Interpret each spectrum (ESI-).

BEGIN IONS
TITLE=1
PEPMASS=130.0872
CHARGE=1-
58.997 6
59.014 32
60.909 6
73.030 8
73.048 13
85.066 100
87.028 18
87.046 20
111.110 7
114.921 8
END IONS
Composition C6H12NO2-; not identified further. RT 18.6 min. CE 40.
Fragment ions: 59.014: C2H3O2- (loss of C4H9N); 73.030: C3H5O2- (loss of C3H7N); 85.066: C5H9O- (loss of CH3NO); 87.046: C4H7O2- (loss of C2H5N)

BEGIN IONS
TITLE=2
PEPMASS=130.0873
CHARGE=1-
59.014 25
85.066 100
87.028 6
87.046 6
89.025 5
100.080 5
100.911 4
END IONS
Composition C6H12NO2-; not identified further. RT 20.0 min. CE 40.
Fragment ions: 59.014: C2H3O2- (loss of C4H9N); 85.066: C5H9O- (loss of CH3NO); 87.046: C4H7O2- (loss of C2H5N)

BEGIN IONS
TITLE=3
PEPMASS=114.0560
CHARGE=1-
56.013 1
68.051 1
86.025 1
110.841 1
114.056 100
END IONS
Composition C5H8NO2-; not identified further. RT 18.6 min. CE 40.
Fragment ions: 68.051: C4H6N- (loss of CH2O2); 86.025: C3H4NO2- (loss of C2H4); 114.056: precursor

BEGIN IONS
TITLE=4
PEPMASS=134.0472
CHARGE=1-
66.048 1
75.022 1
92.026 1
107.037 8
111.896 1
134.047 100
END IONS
Composition C5H4N5-; not identified further. RT 18.5 min. CE 40.
Fragment ions: 92.026: C4H2N3- (loss of CH2N2); 107.037: C4H3N4- (loss of HCN); 134.047: precursor

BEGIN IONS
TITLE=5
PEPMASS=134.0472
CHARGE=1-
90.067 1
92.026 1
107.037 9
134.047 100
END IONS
Composition C5H4N5-; not identified further. RT 18.9 min. CE 40.
Fragment ions: 92.026: C4H2N3- (loss of CH2N2); 107.037: C4H3N4- (loss of HCN); 134.047: precursor

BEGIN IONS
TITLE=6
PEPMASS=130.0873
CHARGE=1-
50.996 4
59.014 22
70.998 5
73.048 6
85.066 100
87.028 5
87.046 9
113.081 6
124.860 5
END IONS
Composition C6H12NO2-; not identified further. RT 19.4 min. CE 40.
Fragment ions: 59.014: C2H3O2- (loss of C4H9N); 85.066: C5H9O- (loss of CH3NO); 87.046: C4H7O2- (loss of C2H5N)

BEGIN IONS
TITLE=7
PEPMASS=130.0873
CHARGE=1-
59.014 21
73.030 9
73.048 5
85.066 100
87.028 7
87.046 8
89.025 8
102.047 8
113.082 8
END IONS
Composition C6H12NO2-; not identified further. RT 19.0 min. CE 40.
Fragment ions: 59.014: C2H3O2- (loss of C4H9N); 73.030: C3H5O2- (loss of C3H7N); 85.066: C5H9O- (loss of CH3NO); 87.046: C4H7O2- (loss of C2H5N)

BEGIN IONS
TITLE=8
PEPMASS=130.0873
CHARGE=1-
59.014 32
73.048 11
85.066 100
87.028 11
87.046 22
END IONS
Composition C6H12NO2-; not identified further. RT 18.4 min. CE 40.
Fragment ions: 59.014: C2H3O2- (loss of C4H9N); 85.066: C5H9O- (loss of CH3NO); 87.046: C4H7O2- (loss of C2H5N)

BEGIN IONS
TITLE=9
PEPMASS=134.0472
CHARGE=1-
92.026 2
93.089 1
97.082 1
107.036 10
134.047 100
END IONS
Composition C5H4N5-; not identified further. RT 19.1 min. CE 40.
Fragment ions: 92.026: C4H2N3- (loss of CH2N2); 107.036: C4H3N4- (loss of HCN); 134.047: precursor

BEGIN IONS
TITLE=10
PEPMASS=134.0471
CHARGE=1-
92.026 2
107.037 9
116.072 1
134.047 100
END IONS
Composition C5H4N5-; not identified further. RT 20.6 min. CE 40.
Fragment ions: 92.026: C4H2N3- (loss of CH2N2); 107.037: C4H3N4- (loss of HCN); 134.047: precursor

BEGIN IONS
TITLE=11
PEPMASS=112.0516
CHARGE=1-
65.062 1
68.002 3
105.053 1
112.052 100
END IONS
Likely formula C4H7N3O ([M-H]-, ion C4H6N3O-). RT 18.5 min. CE 40.
Fragment ions: 68.002: C2N2O-•; 112.052: precursor

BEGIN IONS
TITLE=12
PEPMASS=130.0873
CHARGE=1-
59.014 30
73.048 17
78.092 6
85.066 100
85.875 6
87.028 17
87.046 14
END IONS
Composition C6H12NO2-; not identified further. RT 18.8 min. CE 40.
Fragment ions: 59.014: C2H3O2- (loss of C4H9N); 85.066: C5H9O- (loss of CH3NO); 87.046: C4H7O2- (loss of C2H5N)

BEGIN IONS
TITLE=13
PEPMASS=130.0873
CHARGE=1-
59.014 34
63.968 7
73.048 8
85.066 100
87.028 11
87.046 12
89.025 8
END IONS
Composition C6H12NO2-; not identified further. RT 19.2 min. CE 40.
Fragment ions: 59.014: C2H3O2- (loss of C4H9N); 85.066: C5H9O- (loss of CH3NO); 87.046: C4H7O2- (loss of C2H5N)

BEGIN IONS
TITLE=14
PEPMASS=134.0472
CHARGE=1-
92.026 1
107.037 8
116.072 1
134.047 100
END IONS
Composition C5H4N5-; not identified further. RT 19.4 min. CE 40.
Fragment ions: 92.026: C4H2N3- (loss of CH2N2); 107.037: C4H3N4- (loss of HCN); 134.047: precursor

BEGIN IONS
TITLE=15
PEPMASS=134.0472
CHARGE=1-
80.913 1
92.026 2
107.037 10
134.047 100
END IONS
Composition C5H4N5-; not identified further. RT 20.2 min. CE 40.
Fragment ions: 92.026: C4H2N3- (loss of CH2N2); 107.037: C4H3N4- (loss of HCN); 134.047: precursor

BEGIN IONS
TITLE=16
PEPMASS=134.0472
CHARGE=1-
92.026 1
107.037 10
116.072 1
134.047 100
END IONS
Composition C5H4N5-; not identified further. RT 19.8 min. CE 40.
Fragment ions: 92.026: C4H2N3- (loss of CH2N2); 107.037: C4H3N4- (loss of HCN); 134.047: precursor

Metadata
Organism: Mus musculus
Mass spectrometer: Thermo Q Exactive Orbitrap
Preparation in this study: Organoids washed in PBS, flash-frozen; extracted with 80% methanol and freeze-thaw, speedvac dried, resuspended in 80% acetonitrile; HILIC (XBridge BEH Amide) Q Exactive Orbitrap, polarity switching, m/z 60-900, data-dependent MS2.
Sample: extract: 80% methanol; genotype: wild type; strain: Rx-GFP knock-in EB5 embryonic stem cell line; material: embryonic stem cell derived eye organoids; treatment: none (no isotopic labeling)
Title: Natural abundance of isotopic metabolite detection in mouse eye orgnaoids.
